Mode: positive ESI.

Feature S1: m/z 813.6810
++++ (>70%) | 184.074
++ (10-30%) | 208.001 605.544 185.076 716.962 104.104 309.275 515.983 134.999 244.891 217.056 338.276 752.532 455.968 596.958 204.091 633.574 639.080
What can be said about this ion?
Level 3: SM 42:2;O2 | C47H93N2O6P | [M+H]+. It comes off at 391 s.
Peak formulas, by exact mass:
- 208.001: C5H7NO6P+

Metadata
Source: Homo sapiens sputum microbiota with fermented food microbes
Acquired on: maXis
Run details: material: cystic fibrosis sputum; treatment: co-culture with fermented food FF5
Dataset: CF Sputum vs. Food
Keywords: sputum
